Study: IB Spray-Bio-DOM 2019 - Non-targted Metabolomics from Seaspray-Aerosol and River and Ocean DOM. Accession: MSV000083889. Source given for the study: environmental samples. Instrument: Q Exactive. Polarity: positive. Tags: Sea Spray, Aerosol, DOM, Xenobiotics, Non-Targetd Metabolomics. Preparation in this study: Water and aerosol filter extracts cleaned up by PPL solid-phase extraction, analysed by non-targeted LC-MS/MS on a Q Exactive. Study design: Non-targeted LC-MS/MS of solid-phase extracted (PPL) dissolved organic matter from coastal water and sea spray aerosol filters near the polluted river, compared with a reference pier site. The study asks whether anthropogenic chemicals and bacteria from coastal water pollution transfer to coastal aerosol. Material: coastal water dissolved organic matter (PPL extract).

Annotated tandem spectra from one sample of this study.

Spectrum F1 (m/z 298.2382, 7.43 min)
[79.0546 4] "C6H7+",
[81.0703 16] "C6H9+",
[83.0496 3] "C5H7O+",
[83.0858 4] "C6H11+",
[87.0444 4] "C4H7O2+",
[93.0701 11] "C7H9+",
[95.0858 16] "C7H11+",
[97.0652 3] "C6H9O+",
[105.0699 4] "C8H9+ loss of C9H23NO3",
[107.0858 12] "C8H11+ loss of C9H21NO3",
[109.1014 9] "C8H13+ loss of C9H19NO3",
[111.0809 3] "C7H11O+ loss of C10H21NO2",
[119.0858 4] "C9H11+ loss of C8H21NO3",
[121.1015 10] "C9H13+ loss of C8H19NO3",
[123.1173 5] "C9H15+ loss of C8H17NO3",
[133.1014 4] "C10H13+ loss of C7H19NO3",
[135.1170 9] "C10H15+ loss of C7H17NO3",
[139.0759 3] "C8H11O2+ loss of C9H21NO",
[147.1174 5] "C11H15+ loss of C6H17NO3",
[149.1324 3] "C11H17+ loss of C6H15NO3",
[203.1801 7] "C15H23+ loss of C2H9NO3",
[209.1900 5] "C14H25O+ loss of C3H7NO2",
[221.1908 3] "C15H25O+ loss of C2H7NO2",
[235.1343 3],
[236.2378 11] "C16H30N+ loss of CH2O3",
[238.2174 4] "C15H28NO+ loss of C2H4O2",
[251.2000 4] "C16H27O2+ loss of CH5NO",
[252.1678 4],
[262.2165 3] "C17H28NO+ loss of 2 H2O",
[263.1665 3],
[269.2119 4] "C16H29O3+ loss of CH3N",
[280.1622 5],
[280.2278 5] "C17H30NO2+ loss of H2O",
[281.1399 5],
[281.1750 3],
[298.2392 100] "C17H32NO3+ precursor"
Which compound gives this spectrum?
The ion is C17H32NO3+. Confidence 1.00.

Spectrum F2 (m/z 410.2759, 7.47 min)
[81.0703 7] "C6H9+",
[87.0443 29] "C4H7O2+",
[89.0599 100] "C4H9O2+",
[93.0701 16] "C7H9+",
[95.0494 7] "C6H7O+",
[95.0857 66] "C7H11+",
[97.0651 7] "C6H9O+",
[99.0445 9] "C5H7O2+",
[107.0860 8] "C8H11+",
[109.0649 6] "C7H9O+",
[109.1015 26] "C8H13+",
[113.0964 10] "C7H13O+",
[119.0859 16] "C9H11+",
[121.1017 7] "C9H13+",
[133.0862 78] "C6H13O3+",
[137.0964 45] "C9H13O+",
[151.0967 17] "C6H15O4+",
[155.1069 22] "C9H15O2+",
[177.1130 10] "C8H17O4+",
[181.1227 59] "C11H17O2+",
[195.1224 7] "C8H19O5+",
[199.1330 29] "C11H19O3+",
[215.1673 7],
[239.1495 50] "C10H23O6+ loss of C9H17NO2",
[243.1581 9],
[287.1883 10],
[315.1592 7],
[329.1749 10],
[333.1703 7],
[343.1546 7],
[347.1861 9],
[357.1700 9],
[375.1812 20],
[393.1920 14],
[393.2486 45] "C19H37O8+ loss of NH3",
[410.2706 27]
Identity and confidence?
Likely formula C19H36O8 ([M+NH4]+, ion C19H40NO8+). Confidence 1.00.

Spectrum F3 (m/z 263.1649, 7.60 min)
[81.0703 3] "C6H9+ loss of C10H14O3",
[83.0495 2],
[93.0701 2] "C7H9+ loss of C9H14O3",
[95.0494 2] "C6H7O+ loss of C10H16O2",
[105.0702 3] "C8H9+ loss of C8H14O3",
[107.0858 3] "C8H11+ loss of C8H12O3",
[109.0651 2] "C7H9O+ loss of C9H14O2",
[111.0443 2],
[119.0858 7] "C9H11+ loss of C7H12O3",
[121.1015 2] "C9H13+ loss of C7H10O3",
[125.0600 2],
[131.0859 2] "C10H11+ loss of C6H12O3",
[133.1015 6] "C10H13+ loss of C6H10O3",
[135.0807 5] "C9H11O+ loss of C7H12O2",
[137.0965 2],
[143.0859 3] "C11H11+ loss of C5H12O3",
[145.1014 2] "C11H13+ loss of C5H10O3",
[147.0808 12] "C10H11O+ loss of C6H12O2",
[157.1016 4] "C12H13+ loss of C4H10O3",
[159.1172 5] "C12H15+ loss of C4H8O3",
[161.0965 10] "C11H13O+ loss of C5H10O2",
[161.1327 2] "C12H17+ loss of C4H6O3",
[163.0757 3],
[175.1122 2] "C12H15O+ loss of C4H8O2",
[175.1485 2] "C13H19+ loss of C3H4O3",
[177.0913 2] "C11H13O2+ loss of C5H10O",
[179.1071 2] "C11H15O2+ loss of C5H8O",
[185.1329 4] "C14H17+ loss of C2H6O3",
[189.0914 8] "C12H13O2+ loss of C4H10O",
[199.1487 2] "C15H19+ loss of CH2O2 + H2O",
[203.1436 8] "C14H19O+ loss of C2H4O2",
[207.1021 9] "C12H15O3+ loss of C4H8",
[217.1590 2] "C15H21O+ loss of CH2O2",
[227.1437 2] "C16H19O+ loss of 2 H2O",
[245.1543 7] "C16H21O2+ loss of H2O",
[263.1648 100] "C16H23O3+ precursor"
Best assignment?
Level 3: related to the [M+H-H2O]+ ion of artemisinin, CC1CCC2C(C)C(=O)OC3OC4(C)CCC1C32OO4, with +CH2 -O (-1.9793 Da). Ion formula C16H23O3+. The formula is firmer than the structure.

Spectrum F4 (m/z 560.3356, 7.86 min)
[79.0546 2] "C6H7+",
[81.0702 2] "C6H9+",
[82.0654 2] "C5H8N+",
[87.0080 3] "C3H3O3+",
[89.0599 1],
[91.0543 2] "C7H7+",
[93.0702 2] "C7H9+",
[95.0857 3] "C7H11+",
[102.0551 3] "C4H8NO2+",
[105.0703 2] "C8H9+",
[107.0857 2] "C8H11+",
[109.0652 2] "C7H9O+",
[109.1015 4] "C8H13+",
[110.0967 3] "C7H12N+",
[119.0857 2] "C9H11+",
[131.0860 2] "C10H11+",
[133.1012 2] "C10H13+",
[138.0918 2] "C8H12NO+",
[143.0342 8] "C6H7O4+",
[144.0376 3],
[147.1169 2] "C11H15+",
[156.1023 10] "C8H14NO2+",
[159.1171 2] "C12H15+",
[160.1206 1],
[161.0447 8] "C6H9O5+",
[162.0480 3],
[223.0649 2],
[279.0734 7],
[280.0768 9],
[450.2774 6] "C25H41NO4P+ loss of C3H10O4",
[468.2885 9] "C25H43NO5P+ loss of C3H8O3",
[486.2990 12] "C25H45NO6P+ loss of C3H6O2",
[506.3036 3] "C28H45NO5P+ loss of 3 H2O",
[524.3145 7] "C28H47NO6P+ loss of 2 H2O",
[542.3254 15] "C28H49NO7P+ loss of H2O",
[560.3361 100] "C28H51NO8P+ precursor"
Annotation?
Level 4: C28H50NO8P | [M+H]+.

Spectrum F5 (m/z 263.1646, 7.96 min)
[81.0702 5] "C6H9+ loss of C10H14O3",
[93.0701 3] "C7H9+ loss of C9H14O3",
[95.0493 3] "C6H7O+ loss of C10H16O2",
[105.0701 4] "C8H9+ loss of C8H14O3",
[107.0857 5] "C8H11+ loss of C8H12O3",
[109.0651 4] "C7H9O+ loss of C9H14O2",
[119.0857 8] "C9H11+ loss of C7H12O3",
[121.0652 3] "C8H9O+ loss of C8H14O2",
[121.1013 3] "C9H13+ loss of C7H10O3",
[123.0806 3] "C8H11O+ loss of C8H12O2",
[133.1015 8] "C10H13+ loss of C6H10O3",
[135.0807 5] "C9H11O+ loss of C7H12O2",
[137.0966 3],
[143.0858 4] "C11H11+ loss of C5H12O3",
[145.1015 3] "C11H13+ loss of C5H10O3",
[147.0807 11] "C10H11O+ loss of C6H12O2",
[149.0965 3] "C10H13O+ loss of C6H10O2",
[157.1016 5] "C12H13+ loss of C4H10O3",
[159.1172 6] "C12H15+ loss of C4H8O3",
[161.0965 11] "C11H13O+ loss of C5H10O2",
[163.0756 3],
[171.1170 3] "C13H15+ loss of C3H8O3",
[175.1120 4] "C12H15O+ loss of C4H8O2",
[175.1486 3] "C13H19+ loss of C3H4O3",
[185.1330 6] "C14H17+ loss of C2H6O3",
[189.0915 9] "C12H13O2+ loss of C4H10O",
[199.1486 3] "C15H19+ loss of CH2O2 + H2O",
[203.1069 3],
[203.1435 10] "C14H19O+ loss of C2H4O2",
[207.1019 9] "C12H15O3+ loss of C4H8",
[217.1231 4],
[217.1593 3] "C15H21O+ loss of CH2O2",
[227.1442 3] "C16H19O+ loss of 2 H2O",
[245.1177 4],
[245.1541 10] "C16H21O2+ loss of H2O",
[263.1647 100] "C16H23O3+ precursor"
Which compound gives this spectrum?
Level 3: related to the [M+H-H2O]+ ion of artemisinin, CC1CCC2C(C)C(=O)OC3OC4(C)CCC1C32OO4, with +CH2 -O (-1.9793 Da). That gives C16H23O3+. The formula is firmer than the structure.

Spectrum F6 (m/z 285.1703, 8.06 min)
[81.0703 2],
[93.0701 2],
[95.0858 3],
[97.0653 1],
[105.0702 2],
[107.0858 2],
[109.0654 1],
[109.1016 2],
[119.0857 2],
[121.0651 2],
[121.1015 2],
[123.0806 3],
[133.1014 1],
[135.0807 1],
[137.0963 1],
[137.1326 1],
[141.0913 4] "C8H13O2+ loss of C7H12O3",
[145.1014 1],
[147.0807 2],
[147.1172 2],
[149.0966 1],
[151.0755 2],
[161.1327 1],
[165.0914 12] "C10H13O2+ loss of C5H12O3",
[165.1281 4],
[171.1177 1],
[183.1019 1],
[189.1279 3],
[193.0865 3],
[207.1384 32] "C13H19O2+ loss of C2H6O3",
[211.0968 10] "C11H15O4+ loss of C4H10O",
[221.1542 1],
[229.1232 1],
[249.1492 100] "C15H21O3+ loss of 2 H2O",
[267.1596 44] "C15H23O4+ loss of H2O"
Which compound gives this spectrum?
The ion is C15H25O5+. Confidence 1.00.

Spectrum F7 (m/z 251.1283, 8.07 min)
[81.0703 3],
[93.0700 2] "C7H9+ loss of C7H10O4",
[95.0856 4] "C7H11+ loss of C7H8O4",
[105.0701 3] "C8H9+ loss of C6H10O4",
[107.0859 6] "C8H11+ loss of C6H8O4",
[109.0649 2] "C7H9O+ loss of C7H10O3",
[109.1013 3],
[119.0859 3] "C9H11+ loss of C5H8O4",
[121.0287 13],
[121.1015 4] "C9H13+ loss of C5H6O4",
[123.0808 3] "C8H11O+ loss of C6H8O3",
[131.0858 3] "C10H11+ loss of C4H8O4",
[133.1016 3] "C10H13+ loss of C4H6O4",
[135.0808 3] "C9H11O+ loss of C5H8O3",
[135.1171 2] "C10H15+ loss of C4H4O4",
[145.1015 4] "C11H13+ loss of C3H6O4",
[147.1173 3] "C11H15+ loss of C3H4O4",
[149.0601 100] "C9H9O2+ loss of C5H10O2",
[149.0961 3] "C10H13O+ loss of C4H6O3",
[159.0808 3] "C11H11O+ loss of C3H8O3",
[159.1174 3] "C12H15+ loss of C2H4O4",
[163.1121 3] "C11H15O+ loss of C3H4O3",
[173.0965 3] "C12H13O+ loss of C2H6O3",
[173.1330 3],
[175.1120 3] "C12H15O+ loss of C2H4O3",
[177.0914 5] "C11H13O2+ loss of C3H6O2",
[187.1123 2] "C13H15O+ loss of CH2O2 + H2O",
[187.1487 2],
[191.1073 6] "C12H15O2+ loss of C2H4O2",
[191.1432 3],
[205.1228 94] "C13H17O2+ loss of CH2O2",
[205.1590 3],
[219.1020 3],
[233.1178 72] "C14H17O3+ loss of H2O",
[233.1517 7],
[251.1274 11] "C14H19O4+ precursor"
What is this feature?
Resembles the [M+H]+ spectrum of Terrecyclic Acid (C=C1C(=O)CC2C3CCC(C(=O)O)C12CC3(C)C, m/z 249.1485); the precursor differs by +O -CH2. That gives C14H18O4 ([M+H]+). The scaffold is a hypothesis.

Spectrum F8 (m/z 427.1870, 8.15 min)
[93.0703 1],
[95.0858 1],
[100.0395 4],
[119.0863 1],
[121.1013 1],
[131.0860 1],
[135.0806 8] "C9H11O+",
[145.0651 2],
[145.1016 3],
[147.0808 5] "C10H11O+",
[155.0859 2],
[161.0964 8] "C11H13O+",
[173.0965 23] "C12H13O+",
[234.1131 100] "C13H16NO3+ loss of C10H11NO3",
[427.1829 14] "C23H27N2O6+ precursor"
Which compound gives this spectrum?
The ion is C23H27N2O6+. Confidence 0.92.

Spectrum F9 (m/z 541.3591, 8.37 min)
[79.0545 8] "C6H7+",
[81.0702 22] "C6H9+",
[83.0494 6] "C5H7O+",
[87.0443 7] "C4H7O2+",
[89.0600 100] "C4H9O2+",
[93.0701 18] "C7H9+",
[95.0858 12] "C7H11+",
[97.0650 14] "C6H9O+",
[97.1015 10] "C7H13+",
[99.0443 3],
[99.0805 2],
[101.0600 2],
[105.0703 2],
[107.0704 3],
[107.0857 3],
[111.1171 10] "C8H15+",
[115.0758 3],
[117.0912 22] "C6H13O2+",
[119.0860 2],
[121.1014 37] "C9H13+",
[123.0806 2],
[130.0868 2],
[131.0707 3],
[131.0860 2],
[133.0862 58] "C6H13O3+",
[139.1120 99] "C9H15O+",
[157.1227 2],
[171.1384 20] "C10H19O2+",
[175.1333 3],
[177.1125 14] "C8H17O4+",
[183.1384 63] "C11H19O2+",
[199.1328 2],
[201.1484 7] "C11H21O3+",
[215.1652 3],
[245.1762 4] "C13H25O4+",
[289.2030 2]
Annotation?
The ion is C26H53O11+. Confidence 0.91.

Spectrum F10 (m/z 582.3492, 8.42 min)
[79.0545 3],
[81.0704 4] "C6H9+",
[83.0860 6] "C6H11+",
[89.0599 6] "C4H9O2+",
[91.0548 3],
[93.0700 5] "C7H9+",
[95.0493 3],
[95.0861 4] "C7H11+",
[97.0650 4],
[97.1013 4],
[99.0443 3],
[107.0859 5] "C8H11+",
[109.0647 3],
[109.1014 3],
[111.0807 6] "C7H11O+",
[119.0860 3],
[121.1013 4],
[125.0963 6] "C8H13O+",
[139.0751 3],
[157.0864 3],
[159.0808 3],
[175.0972 3],
[183.1025 9] "C10H15O3+",
[184.0737 4],
[197.1177 4],
[201.1126 95] "C10H17O4+",
[215.1284 100] "C11H19O4+",
[245.1383 7] "C12H21O5+",
[259.1545 7] "C13H23O5+",
[289.1657 5] "C14H25O6+",
[303.1810 5] "C15H27O6+",
[377.2181 6] "C18H33O8+",
[391.2338 3],
[459.2569 3],
[503.2845 3],
[547.3146 10]
Best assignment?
Likely formula C27H48O12 ([M+NH4]+, ion C27H52NO12+). Class: Carboxylic acids and derivatives. Confidence 0.97.

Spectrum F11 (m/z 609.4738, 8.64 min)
[79.0545 45] "C6H7+",
[81.0702 100] "C6H9+",
[83.0859 18] "C6H11+",
[91.0543 37] "C7H7+",
[93.0701 62] "C7H9+",
[95.0495 15] "C6H7O+",
[95.0857 94] "C7H11+",
[97.0648 25] "C6H9O+",
[97.1014 15] "C7H13+",
[105.0701 54] "C8H9+",
[107.0857 47] "C8H11+",
[109.1014 63] "C8H13+",
[117.0702 19] "C9H9+",
[119.0858 47] "C9H11+",
[121.1014 100] "C9H13+",
[123.1174 29] "C9H15+",
[125.0599 25] "C7H9O2+",
[131.0860 49] "C10H11+",
[133.1015 56] "C10H13+",
[135.0805 17] "C9H11O+",
[135.1170 54] "C10H15+",
[145.1015 53] "C11H13+",
[147.1171 51] "C11H15+",
[149.0965 15] "C10H13O+",
[149.1330 29] "C11H17+",
[157.1018 21] "C12H13+",
[159.1173 31] "C12H15+",
[161.1328 22] "C12H17+",
[163.1486 21] "C12H19+",
[171.1166 31] "C13H15+",
[173.1330 22] "C13H17+",
[175.1488 29] "C13H19+",
[185.1331 24] "C14H17+",
[395.3676 16],
[519.4220 56] "C36H55O2+ loss of H10O5",
[537.4340 45]
Which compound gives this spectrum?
Tentative composition C36H65O7+. Confidence 0.55.

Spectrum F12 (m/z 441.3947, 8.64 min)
[79.0546 22] "C6H7+",
[81.0339 14] "C5H5O+",
[81.0702 98] "C6H9+",
[83.0858 28] "C6H11+",
[85.0648 20] "C5H9O+",
[91.0544 21] "C7H7+",
[93.0701 47] "C7H9+",
[95.0493 31] "C6H7O+",
[95.0858 100] "C7H11+",
[97.1015 23] "C7H13+",
[105.0703 28] "C8H9+",
[107.0859 56] "C8H11+",
[109.1014 60] "C8H13+",
[119.0858 27] "C9H11+",
[121.0650 16] "C8H9O+",
[121.1014 66] "C9H13+",
[123.0443 15] "C7H7O2+",
[123.1171 39] "C9H15+",
[131.0857 16] "C10H11+",
[133.1015 33] "C10H13+",
[135.1171 69] "C10H15+",
[145.1017 16] "C11H13+",
[147.1172 31] "C11H15+",
[149.0963 14] "C10H13O+",
[149.1327 31] "C11H17+",
[157.1013 16] "C12H13+",
[159.1174 18] "C12H15+",
[161.0965 15] "C11H13O+",
[161.1331 26] "C12H17+",
[163.1490 26] "C12H19+",
[173.0967 14],
[173.1331 15] "C13H17+",
[175.1488 14] "C13H19+",
[189.1643 15] "C14H21+",
[369.3524 34] "C27H45+ loss of H8O4",
[387.3629 15] "C27H47O+ loss of 3 H2O"
What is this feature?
Likely formula C27H52O4 ([M+H]+, ion C27H53O4+). Confidence 0.97.

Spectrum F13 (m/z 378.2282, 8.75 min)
[79.0546 3],
[81.0702 7] "C6H9+",
[91.0545 3],
[93.0701 14] "C7H9+",
[95.0494 74] "C6H7O+",
[95.0857 21] "C7H11+",
[97.0650 4],
[97.1014 2],
[105.0700 3],
[107.0858 3],
[109.0651 4] "C7H9O+",
[109.1016 3],
[115.0392 3],
[119.0857 3],
[121.1014 28] "C9H13+",
[123.0806 6] "C8H11O+",
[133.1016 3],
[135.0808 2],
[137.0963 16] "C9H13O+",
[139.1120 36] "C9H15O+",
[147.0812 3],
[149.0964 2],
[151.0751 2],
[156.1388 7] "C9H18NO+",
[159.1174 2],
[161.0970 3],
[163.1121 2],
[165.0914 100] "C10H13O2+",
[214.1450 5] "C11H20NO3+ loss of C10H12O2",
[223.0946 4],
[297.1842 2],
[343.1548 2],
[343.1913 5] "C21H27O4+ loss of H2O + NH3",
[360.2236 4],
[361.1642 3],
[361.2027 5] "C21H29O5+ loss of NH3"
Annotation?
The ion is C21H32NO5+. Confidence 1.00.

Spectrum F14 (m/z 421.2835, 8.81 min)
[79.0546 8] "C6H7+",
[80.0500 8] "C5H6N+",
[81.0703 10] "C6H9+",
[83.0496 4] "C5H7O+",
[85.0652 4] "C5H9O+",
[91.0546 9] "C7H7+",
[93.0701 10] "C7H9+",
[94.0654 32] "C6H8N+",
[95.0493 6] "C6H7O+",
[95.0859 10] "C7H11+",
[96.0809 4] "C6H10N+",
[97.0653 4] "C6H9O+",
[105.0703 8] "C8H9+",
[107.0856 9] "C8H11+",
[109.0650 5] "C7H9O+",
[109.1012 7] "C8H13+",
[119.0859 13] "C9H11+",
[121.1015 10] "C9H13+",
[123.0806 6] "C8H11O+",
[123.1173 4] "C9H15+",
[133.1015 9] "C10H13+",
[135.0809 5] "C9H11O+",
[135.1171 4] "C10H15+",
[142.0269 10] "C2H9NO4P+",
[147.1172 6] "C11H15+",
[149.0965 4] "C10H13O+",
[151.0756 6] "C9H11O2+",
[157.1018 5] "C12H13+",
[159.1171 5] "C12H15+",
[173.0970 4] "C12H13O+",
[175.1124 4] "C12H15O+",
[245.2266 6] "C18H29+ loss of C2H13N2O5P",
[262.2535 100] "C18H32N+ loss of C2H10NO5P",
[280.2632 10] "C18H34NO+ loss of C2H8NO4P",
[360.2314 4] "C18H35NO4P+ loss of C2H7NO",
[403.2136 5]
What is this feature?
Likely formula C20H41N2O5P ([M+H]+, ion C20H42N2O5P+). Class: Organic phosphoric acids and derivatives. Confidence 0.94.
Structure candidates for C20H41N2O5P [M+H]+, most likely first: CCCCCCCCCC=CCCC=CC(O)C(N)COP(=O)(O)OCCN (in silico) (16%); other (84%)

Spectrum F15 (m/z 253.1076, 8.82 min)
[81.0701 5] "C6H9+ loss of C7H8O5",
[83.0857 6] "C6H11+ loss of C7H6O5",
[95.0493 4] "C6H7O+ loss of C7H10O4",
[95.0856 6] "C7H11+ loss of C6H6O5",
[107.0857 11] "C8H11+ loss of C5H6O5",
[109.0649 4] "C7H9O+ loss of C6H8O4",
[109.1014 11] "C8H13+ loss of C5H4O5",
[111.0807 5] "C7H11O+ loss of C6H6O4",
[113.0599 4] "C6H9O2+ loss of C7H8O3",
[119.0857 10] "C9H11+ loss of C4H6O5",
[121.1013 8] "C9H13+ loss of C4H4O5",
[123.0807 5] "C8H11O+ loss of C5H6O4",
[123.1170 7] "C9H15+ loss of C4H2O5",
[125.0963 11] "C8H13O+ loss of C5H4O4",
[127.0757 6] "C7H11O2+ loss of C6H6O3",
[133.1014 8] "C10H13+ loss of C3H4O5",
[135.0806 6] "C9H11O+ loss of C4H6O4",
[135.1169 4] "C10H15+ loss of C3H2O5",
[137.0964 10] "C9H13O+ loss of C4H4O4",
[147.1169 4] "C11H15+ loss of C2H2O5",
[149.1328 4],
[155.1068 6] "C9H15O2+ loss of C4H2O3",
[159.1172 7],
[161.0962 4] "C11H13O+ loss of C2H4O4",
[175.1484 10],
[177.1277 9],
[179.1068 8] "C11H15O2+ loss of C2H2O3",
[189.0913 7] "C12H13O2+ loss of CH2O2 + H2O",
[189.1641 4],
[193.1590 12],
[207.1019 100] "C12H15O3+ loss of CH2O2",
[217.1592 16],
[235.0968 17] "C13H15O4+ loss of H2O",
[235.1333 9],
[235.1697 13],
[253.1045 5] "C13H17O5+ precursor"
Best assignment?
The ion is C13H17O5+. Confidence 1.00.

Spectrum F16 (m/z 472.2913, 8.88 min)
[81.0702 4] "C6H9+",
[83.0494 4] "C5H7O+",
[89.0599 6] "C4H9O2+",
[95.0493 6] "C6H7O+",
[95.0858 7] "C7H11+",
[97.0651 10] "C6H9O+",
[101.0600 58] "C5H9O2+",
[107.0860 7] "C8H11+",
[109.0651 8] "C7H9O+",
[119.0860 8] "C9H11+",
[121.1018 8] "C9H13+",
[123.0805 10] "C8H11O+",
[125.0600 53] "C7H9O2+",
[133.1015 8] "C10H13+",
[137.0600 7] "C8H9O2+",
[143.0702 7] "C7H11O3+",
[147.1173 11] "C11H15+",
[149.0965 10] "C10H13O+",
[151.1124 5] "C10H15O+",
[151.1489 8] "C11H19+",
[153.0917 4] "C9H13O2+",
[161.0961 8] "C11H13O+",
[165.1279 17] "C11H17O+",
[175.1125 8] "C12H15O+",
[179.1070 7] "C11H15O2+",
[193.1225 10] "C12H17O2+",
[197.1176 6] "C11H17O3+",
[203.1070 5] "C13H15O2+",
[221.1178 31] "C13H17O3+",
[231.1757 8] "C16H23O+",
[239.1283 44] "C13H19O4+",
[249.1854 47] "C16H25O2+",
[267.1963 54] "C16H27O3+",
[277.1804 72] "C17H25O3+ loss of C7H17NO5",
[295.1910 100] "C17H27O4+ loss of C7H15NO4",
[313.2021 6] "C17H29O5+ loss of C7H13NO3"
What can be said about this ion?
Likely formula C24H38O8 ([M+NH4]+, ion C24H42NO8+). Confidence 0.93.

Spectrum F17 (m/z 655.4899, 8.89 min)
[79.0545 1],
[81.0701 3],
[93.0702 1],
[95.0857 3],
[98.0603 1],
[98.0965 2],
[99.0806 2],
[107.0856 1],
[123.0806 3],
[135.1171 1],
[140.1072 18] "C8H14NO+",
[141.0913 3],
[158.1179 79] "C8H16NO2+",
[176.1284 35] "C8H18NO3+",
[310.2382 15] "C18H32NO3+",
[328.2489 100] "C18H34NO4+"
Annotation?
The ion is C36H67N2O8+. Confidence 0.99.

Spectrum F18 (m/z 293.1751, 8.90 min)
[81.0702 44] "C6H9+",
[93.0700 24] "C7H9+",
[95.0857 95] "C7H11+ loss of C10H14O4",
[101.0236 19],
[105.0701 19] "C8H9+ loss of C9H16O4",
[107.0857 26] "C8H11+ loss of C9H14O4",
[109.0651 17] "C7H9O+ loss of C10H16O3",
[109.1014 30],
[119.0856 28] "C9H11+ loss of C8H14O4",
[121.1015 27] "C9H13+ loss of C8H12O4",
[123.0807 61] "C8H11O+ loss of C9H14O3",
[133.1015 20] "C10H13+ loss of C7H12O4",
[135.0809 18] "C9H11O+ loss of C8H14O3",
[137.0964 43] "C9H13O+ loss of C8H12O3",
[145.1015 28] "C11H13+ loss of C6H12O4",
[149.0963 25] "C10H13O+ loss of C7H12O3",
[159.1172 28] "C12H15+ loss of C5H10O4",
[163.1120 18] "C11H15O+ loss of C6H10O3",
[173.0965 21] "C12H13O+ loss of C5H12O3",
[173.1325 28],
[187.1122 20] "C13H15O+ loss of C4H10O3",
[187.1483 25] "C14H19+ loss of C3H6O4",
[191.1066 47] "C12H15O2+ loss of C5H10O2",
[201.1275 20] "C14H17O+ loss of C3H8O3",
[215.1434 30] "C15H19O+ loss of C2H6O3",
[219.1023 39] "C13H15O3+ loss of C4H10O",
[219.1377 18] "C14H19O2+ loss of C3H6O2",
[229.1589 28] "C16H21O+ loss of CH2O2 + H2O",
[233.1540 21] "C15H21O2+ loss of C2H4O2",
[235.1337 20] "C14H19O3+ loss of C3H6O",
[237.1125 39],
[247.1699 64] "C16H23O2+ loss of CH2O2",
[257.1538 18] "C17H21O2+ loss of 2 H2O",
[275.1647 94] "C17H23O3+ loss of H2O",
[275.2004 18],
[293.1749 100] "C17H25O4+ precursor"
Annotation?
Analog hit: Damsin | C=C1C(=O)OC2C1CCC(C)C1CCC(=O)C12C | [M+H]+ | delta +44.0262 | +C2H4O. Ion C17H25O4+, neutral C17H24O4. The formula is firmer than the structure.
